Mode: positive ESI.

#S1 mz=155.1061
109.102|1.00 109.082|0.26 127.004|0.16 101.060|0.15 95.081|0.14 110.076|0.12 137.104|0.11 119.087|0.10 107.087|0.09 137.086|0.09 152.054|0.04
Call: Ion formula C9H15O2+; adduct and structure open. Confidence 0.93. It comes off at 65 s.
Assigned peaks: 101.060 = C5H9O2+ loss of C4H6 | 107.087 = C8H11+ loss of CH4O2 | 109.102 = C8H13+ loss of CH2O2 | 119.087 = C9H11+ loss of 2 H2O

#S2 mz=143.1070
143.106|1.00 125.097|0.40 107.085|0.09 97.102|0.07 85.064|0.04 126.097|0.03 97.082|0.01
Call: C8H15O2+; most likely C8H14O2 as [M+H]+. No structure assigned. Confidence 0.97. It comes off at 83 s.
Assigned peaks: 85.064 = C5H9O+ loss of C3H6O | 97.102 = C7H13+ loss of CH2O2 | 107.085 = C8H11+ loss of 2 H2O | 125.097 = C8H13O+ loss of H2O | 143.106 = C8H15O2+ precursor
Chance of each structure for C8H14O2 [M+H]+: CCCC1CCCC(=O)O1, p=21% | gamma-Octanolactone, CCCCC1CCC(=O)O1, p=12% | something else, p=67%

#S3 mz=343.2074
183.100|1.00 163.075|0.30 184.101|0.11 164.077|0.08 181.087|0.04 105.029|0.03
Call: Ion formula C16H32NaO6+; adduct and structure open. Confidence 0.97. It comes off at 87 s.
Assigned peaks: 181.087 = C10H13O3+ | 183.100 = C8H16NaO3+

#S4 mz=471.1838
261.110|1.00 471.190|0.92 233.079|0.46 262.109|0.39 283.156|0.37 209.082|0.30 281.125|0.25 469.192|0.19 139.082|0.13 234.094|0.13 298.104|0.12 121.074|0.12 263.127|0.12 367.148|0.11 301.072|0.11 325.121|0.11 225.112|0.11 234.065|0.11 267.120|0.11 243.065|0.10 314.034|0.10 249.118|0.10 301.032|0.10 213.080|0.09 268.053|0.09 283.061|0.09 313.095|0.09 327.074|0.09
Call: Unassigned. It comes off at 149 s.

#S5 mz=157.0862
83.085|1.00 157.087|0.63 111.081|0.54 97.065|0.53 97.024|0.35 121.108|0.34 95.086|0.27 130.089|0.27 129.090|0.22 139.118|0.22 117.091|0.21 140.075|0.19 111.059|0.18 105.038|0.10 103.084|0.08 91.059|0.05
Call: Ion formula C8H13O3+; adduct and structure open. Confidence 0.92. It comes off at 160 s.
Assigned peaks: 83.085 = C6H11+ loss of C2H2O3 | 95.086 = C7H11+ loss of CH2O3 | 97.065 = C6H9O+ loss of C2H4O2 | 111.081 = C7H11O+ loss of CH2O2 | 129.090 = C7H13O2+ loss of CO | 157.087 = C8H13O3+ precursor
Chance of each structure for C8H12O3 [M+H]+: 1,5-dimethyl-6,8-dioxabicyclo[3.2.1]octan-7-one, CC12CCCC(C)(O1)C(=O)O2, p=17% | 3,3,6-trimethyloxane-2,4-dione, CC1CC(=O)C(C)(C)C(=O)O1, p=5% | 1,4-dimethyl-6,8-dioxabicyclo[3.2.1]octan-7-one, CC1CCC2(C)OC1OC2=O, p=4% | something else, p=74%

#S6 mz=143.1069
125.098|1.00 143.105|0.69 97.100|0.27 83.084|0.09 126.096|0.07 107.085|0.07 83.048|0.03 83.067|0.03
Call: Ion formula C8H15O2+; adduct and structure open. Class: Lactones. Confidence 1.00. It comes off at 163 s.
Assigned peaks: 83.084 = C6H11+ loss of C2H4O2 | 97.100 = C7H13+ loss of CH2O2 | 107.085 = C8H11+ loss of 2 H2O | 125.098 = C8H13O+ loss of H2O | 143.105 = C8H15O2+ precursor

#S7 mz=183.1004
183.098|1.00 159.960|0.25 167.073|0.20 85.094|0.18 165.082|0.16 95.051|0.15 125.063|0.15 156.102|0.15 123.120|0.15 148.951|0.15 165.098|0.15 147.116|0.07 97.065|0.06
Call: No confident match or formula. It comes off at 171 s.

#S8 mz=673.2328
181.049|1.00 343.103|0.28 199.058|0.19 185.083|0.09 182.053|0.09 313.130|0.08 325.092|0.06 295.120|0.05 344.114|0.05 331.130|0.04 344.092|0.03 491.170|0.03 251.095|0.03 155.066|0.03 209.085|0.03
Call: C30H41O17+; most likely C30H40O17 as [M+H]+. No structure assigned. Confidence 0.96. It comes off at 185 s.
Assigned peaks: 181.049 = C9H9O4+ | 199.058 = C9H11O5+ | 295.120 = C15H19O6+ | 313.130 = C15H21O7+ | 325.092 = C15H17O8+ | 331.130 = C22H19O3+ | 343.103 = C15H19O9+

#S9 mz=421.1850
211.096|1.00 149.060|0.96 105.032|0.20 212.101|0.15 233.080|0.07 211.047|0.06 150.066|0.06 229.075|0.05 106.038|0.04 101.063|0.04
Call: Ion formula C22H29O8+; adduct and structure open. Class: Benzene and substituted derivatives. Confidence 1.00. It comes off at 199 s.
Assigned peaks: 105.032 = C7H5O+ | 149.060 = C9H9O2+ | 211.047 = C6H11O8+ | 211.096 = C11H15O4+ | 233.080 = C13H13O4+

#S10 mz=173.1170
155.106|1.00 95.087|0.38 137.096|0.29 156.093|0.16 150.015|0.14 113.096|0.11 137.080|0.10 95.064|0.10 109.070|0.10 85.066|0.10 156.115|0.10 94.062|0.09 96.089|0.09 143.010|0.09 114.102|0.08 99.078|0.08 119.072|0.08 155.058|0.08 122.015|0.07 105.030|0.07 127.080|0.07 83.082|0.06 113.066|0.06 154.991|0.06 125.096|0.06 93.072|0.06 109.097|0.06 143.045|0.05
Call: C9H17O3+; most likely C9H16O3 as [M+H]+. No structure assigned. Confidence 0.95. It comes off at 213 s.
Assigned peaks: 85.066 = C5H9O+ loss of C4H8O2 | 93.072 = C7H9+ loss of C2H8O3 | 95.087 = C7H11+ loss of C2H6O3 | 113.096 = C7H13O+ loss of C2H4O2 | 125.096 = C8H13O+ loss of CH4O2 | 137.096 = C9H13O+ loss of 2 H2O | 155.106 = C9H15O2+ loss of H2O

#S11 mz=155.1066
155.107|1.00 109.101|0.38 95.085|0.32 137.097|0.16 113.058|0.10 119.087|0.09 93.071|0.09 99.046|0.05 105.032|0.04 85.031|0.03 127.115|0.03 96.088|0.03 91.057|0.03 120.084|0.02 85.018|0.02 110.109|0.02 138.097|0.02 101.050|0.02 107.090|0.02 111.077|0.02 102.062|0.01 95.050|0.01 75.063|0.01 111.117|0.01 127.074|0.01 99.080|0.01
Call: Ion formula C9H15O2+; adduct and structure open. Confidence 1.00. Possibly an in-source product of S10. It comes off at 214 s.
Assigned peaks: 93.071 = C7H9+ loss of C2H6O2 | 95.085 = C7H11+ loss of C2H4O2 | 109.101 = C8H13+ loss of CH2O2 | 113.058 = C6H9O2+ loss of C3H6 | 119.087 = C9H11+ loss of 2 H2O | 137.097 = C9H13O+ loss of H2O | 155.107 = C9H15O2+ precursor

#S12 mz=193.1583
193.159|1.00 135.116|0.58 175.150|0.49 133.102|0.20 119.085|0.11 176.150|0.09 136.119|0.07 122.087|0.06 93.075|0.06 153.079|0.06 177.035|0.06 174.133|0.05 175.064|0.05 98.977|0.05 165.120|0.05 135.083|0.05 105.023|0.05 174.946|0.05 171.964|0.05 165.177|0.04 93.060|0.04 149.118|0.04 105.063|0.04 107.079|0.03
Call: Ion formula C13H21O+; adduct and structure open. Confidence 0.98. It comes off at 233 s.
Assigned peaks: 119.085 = C9H11+ loss of C4H10O | 133.102 = C10H13+ loss of C3H8O | 135.116 = C10H15+ loss of C3H6O | 175.150 = C13H19+ loss of H2O | 193.159 = C13H21O+ precursor
Chance of each structure for C13H20O [M+H]+: Ionone, CC(=O)C=CC1C(C)=CCCC1(C)C, p=44% | 1-(3-methyl-6-prop-1-en-2-ylcyclohex-2-en-1-yl)propan-2-one, C=C(C)C1CCC(C)=CC1CC(C)=O, p=5% | something else, p=51%

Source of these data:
Species: Homo sapiens
Acquired on: maXis
Sample metadata: treatment: decomposition of donor body outdoors; material: skin swab; clinical group: deceased; method: reverse phase C18, positive ESI, maXis II; extract: 80% methanol
Dataset: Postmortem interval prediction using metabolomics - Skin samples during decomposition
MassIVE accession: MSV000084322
